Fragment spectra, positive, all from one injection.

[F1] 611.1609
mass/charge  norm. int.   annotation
86.095       85
115.091      73
130.065      477
143.117      104
223.091      72
255.109      86
287.056      999          C15H11O6+
288.061      116
289.060      123
303.051      162          C15H11O7+
303.084      119
305.058      68
306.099      70
307.116      69
ID: Ion formula C27H31O16+; adduct and structure open. Confidence 1.00. tR 3.4 min.

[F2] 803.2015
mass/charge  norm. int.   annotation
127.040      111          C6H7O3+
145.030      96           C9H5O2+
163.036      105
166.057      81
177.054      999          C10H9O3+
178.058      112
195.066      102          C10H11O4+
303.050      390          C15H11O7+
321.097      354          C16H17O7+
322.096      104
339.108      737          C16H19O8+
340.111      80
358.084      83
512.207      80
ID: C37H39O20+; most likely C37H38O20 as [M+H]+. No structure assigned. Class: Flavonoids. Confidence 0.91. tR 3.7 min.
Ranked candidates for C37H38O20 [M+H]+: COc1cc(C=CC(=O)OCC2OC(OC3C(Oc4c(-c5ccc(O)c(O)c5)oc5cc(O)cc(O)c5c4=O)OC(CO)C(O)C3O)C(O)C(O)C2O)ccc1O 0.15; COc1cc(C=CC(=O)OCC2OC(Oc3c(-c4ccc(O)c(O)c4)oc4cc(O)cc(O)c4c3=O)C(OC3OC(CO)C(O)C(O)C3O)C(O)C2O)ccc1O 0.14; not listed 0.71

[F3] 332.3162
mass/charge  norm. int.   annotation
81.070       123          C6H9+
88.077       116
91.056       148
93.069       112          C7H9+
102.093      121
107.085      105          C8H11+
109.099      102
145.034      113
205.052      110
270.279      999          C17H36NO+
271.278      162
272.281      121
314.309      129
332.314      634          C19H42NO3+ (precursor)
ID: Ion formula C19H42NO3+; adduct and structure open. Confidence 0.94. tR 5.8 min.

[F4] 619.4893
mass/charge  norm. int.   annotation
317.209      87           C18H30NaO3+
318.212      134
319.222      44
321.240      999          C18H34NaO3+
322.243      192
323.247      44
ID: Ion formula C36H68NaO6+; adduct and structure open. Confidence 0.93. tR 7.1 min.

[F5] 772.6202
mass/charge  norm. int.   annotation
164.925      61
184.073      999          C5H15NO4P+
184.101      75
185.070      67
277.177      95
306.276      78
315.189      90
321.231      71
350.257      79
351.218      80
471.265      65
613.442      189
631.460      76
772.626      158          C44H87NO7P+ (precursor)
ID: Level 3: PC O-36:2 | C44H86NO7P | [M+H]+. Only the total of carbons and double bonds is known. tR 7.9 min.

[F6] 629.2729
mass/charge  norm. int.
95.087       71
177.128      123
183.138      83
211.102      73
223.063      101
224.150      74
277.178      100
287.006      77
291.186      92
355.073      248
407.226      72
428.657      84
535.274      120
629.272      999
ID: No annotation. tR 9.8 min.

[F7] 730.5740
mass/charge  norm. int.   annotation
81.070       127          C6H9+
131.090      149
184.072      999
339.285      295
340.290      221
392.288      156
432.204      127
433.323      134
573.482      179
589.552      216
590.473      166
590.563      179          C35H77NO3P+
591.565      136
613.231      148
ID: The ion is best explained as C41H81NO7P+. tR 9.8 min.

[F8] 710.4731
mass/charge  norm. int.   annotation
95.086       147          C7H11+
121.101      210          C9H13+
122.104      167
233.188      181
258.168      140
261.221      193          C18H29O+
276.234      183          C18H30NO+
280.183      150
299.271      175
429.332      159
451.378      232          C28H51O4+
495.445      165          C34H57NO+•
569.456      999
570.454      507          C36H60NO4+
ID: Lipid: PE 34:5 (C39H68NO8P, [M+H]+). tR 9.8 min.

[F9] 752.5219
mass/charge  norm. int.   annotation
184.072      999          C9H12O4+•
185.074      130
186.078      52
192.051      41
335.261      48
413.261      194
577.517      54
752.520      93           C42H75NO8P+ (precursor)
ID: phosphatidylcholine; PC 34:5; C42H74NO8P; [M+H]+. Only the total of carbons and double bonds is known. tR 10.1 min.

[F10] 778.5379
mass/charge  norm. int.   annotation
137.132      81           C10H17+
146.118      98           C7H16NO2+
184.073      999          C5H15NO4P+
275.238      84           C19H31O+
320.654      88
341.301      105
354.043      90
371.113      92
437.094      92
539.413      94           C35H55O4+
609.442      82
775.602      94
775.642      145
776.593      99
ID: phosphatidylcholine; PC 36:6; C44H76NO8P; [M+H]+. tR 11.3 min.

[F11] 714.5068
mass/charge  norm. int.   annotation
95.083       75
109.098      62
119.088      78
124.997      42
261.222      65           C18H29O+
304.269      72
313.278      51
321.238      41
455.301      43
573.488      999          C37H65O4+
574.488      397
575.489      103
711.420      43
ID: Level 3: PE 34:3 | C39H72NO8P | [M+H]+. tR 12.5 min.

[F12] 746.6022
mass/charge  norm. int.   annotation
81.067       79
86.108       89
132.986      73
137.130      71
184.073      999          C5H15NO4P+
185.135      67
201.137      82
306.105      61
335.257      94
339.292      73           C21H39O3+
355.335      66           C26H43+
549.481      73
611.457      82
746.608      133          C42H85NO7P+ (precursor)
ID: ether phosphatidylcholine; PC O-34:1; C42H84NO7P; [M+H]+. tR 12.7 min.

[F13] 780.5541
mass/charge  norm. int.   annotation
184.073      999          C5H15NO4P+
185.077      52
373.234      40           C16H38O7P+
637.478      49
638.478      47           C33H69NO8P+
639.489      46           C41H68O3P+
777.582      63
778.580      103
780.553      138          C44H79NO8P+ (precursor)
ID: [M+H]+ of PC 36:5, C44H78NO8P (rule-based lipid annotation). tR 12.7 min.

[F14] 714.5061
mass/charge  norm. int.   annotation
87.107       120
123.113      287
133.066      139          C9H9O+
133.084      115
237.169      126          C11H25O5+
270.301      117
313.270      133
573.486      999          C37H65O4+
574.488      383
575.492      333
617.458      142
658.528      118
661.336      154
712.620      122
ID: phosphatidylethanolamine; PE 34:3; C39H72NO8P; [M+H]+. tR 13.0 min.

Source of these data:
Source given for the study: Homo sapiens
Instrument: maXis
Material: fermented food
Food sample: FF5
Project: CF Sputum vs. Food
Tags: sputum
MassIVE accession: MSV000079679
